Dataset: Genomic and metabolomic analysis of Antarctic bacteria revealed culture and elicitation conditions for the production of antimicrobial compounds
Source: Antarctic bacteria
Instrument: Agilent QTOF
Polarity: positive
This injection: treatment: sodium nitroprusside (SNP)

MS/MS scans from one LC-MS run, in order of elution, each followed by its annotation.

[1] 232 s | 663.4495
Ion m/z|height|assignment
57.0714|72|
439.1995|73|C26H32O4P+
495.2649|213|C30H40O4P+
496.2776|46|
551.3259|347|C34H48O4P+
552.3339|106|
607.3910|586|C38H56O4P+
608.3931|252|
609.3912|73|
663.4539|999|C42H64O4P+ precursor
Interpretation: C42H63O4P, seen as [M+H]+. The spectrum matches Tris(2,4-di-tert-butylphenyl)phosphate, CC(C)(C)c1ccc(OP(=O)(Oc2ccc(C(C)(C)C)cc2C(C)(C)C)Oc2ccc(C(C)(C)C)cc2C(C)(C)C)c(C(C)(C)C)c1 (MSI level 2). Belongs to Organic acids and derivatives / Organic phosphoric acids and derivatives.

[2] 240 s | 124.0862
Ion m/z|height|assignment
57.0711|116|C4H9+
66.0347|84|C4H4N+
83.0609|775|C4H7N2+
84.0604|47|
96.9357|43|
107.0585|139|C6H7N2+
124.0869|999|C6H10N3+ precursor
Interpretation: Ion formula C6H10N3+; adduct and structure open.

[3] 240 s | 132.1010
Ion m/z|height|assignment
58.0651|451|C3H8N+
59.0726|271|
60.0797|379|C3H10N+
61.0829|46|
73.0288|999|C3H5O2+
74.0318|47|
132.1012|272|C6H14NO2+ precursor
Interpretation: Ion formula C6H14NO2+; adduct and structure open. Class: Organonitrogen compounds.
Structure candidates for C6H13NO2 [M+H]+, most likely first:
Beta-alanine betaine, C[N+](C)(C)CCC(=O)[O-]: 0.52
none of these: 0.48

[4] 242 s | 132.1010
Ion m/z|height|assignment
58.0659|17|C3H8N+
60.0794|59|C3H10N+
62.9271|33|
73.0266|135|C3H5O2+
90.8987|30|
132.1019|999|C6H14NO2+ precursor
Interpretation: Ion C6H14NO2+, likely [M+H]+ of C6H13NO2; structure open.
Structure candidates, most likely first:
(1-methoxy-2-oxoethyl)-trimethylazanium, COC(C=O)[N+](C)(C)C as [M]+: 0.10
(2-hydroxy-3-oxopropyl)-trimethylazanium, C[N+](C)(C)CC(O)C=O as [M]+: 0.05
N-propyldioxolan-3-amine, CCCNC1CCOO1 as [M+H]+: 0.05
none of these: 0.80

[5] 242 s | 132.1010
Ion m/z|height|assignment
58.0644|672|C3H8N+
59.0720|361|
60.0801|999|C3H10N+
73.0273|348|C3H5O2+
78.1080|84|
92.8997|129|
132.1014|300|C6H14NO2+ precursor
Interpretation: Ion formula C6H14NO2+; adduct and structure open. Class: Organonitrogen compounds.
Structure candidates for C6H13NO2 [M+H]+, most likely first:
Beta-alanine betaine, C[N+](C)(C)CCC(=O)[O-]: 0.52
none of these: 0.48

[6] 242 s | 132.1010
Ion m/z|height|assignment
51.0231|138|C4H3+
56.9405|75|
57.0567|100|
58.0647|999|C3H8N+
60.0807|81|C3H10N+
63.9958|93|
65.0379|156|C5H5+
78.0497|71|
79.9425|78|
93.0561|78|
Interpretation: Ion formula C6H14NO2+; adduct and structure open.
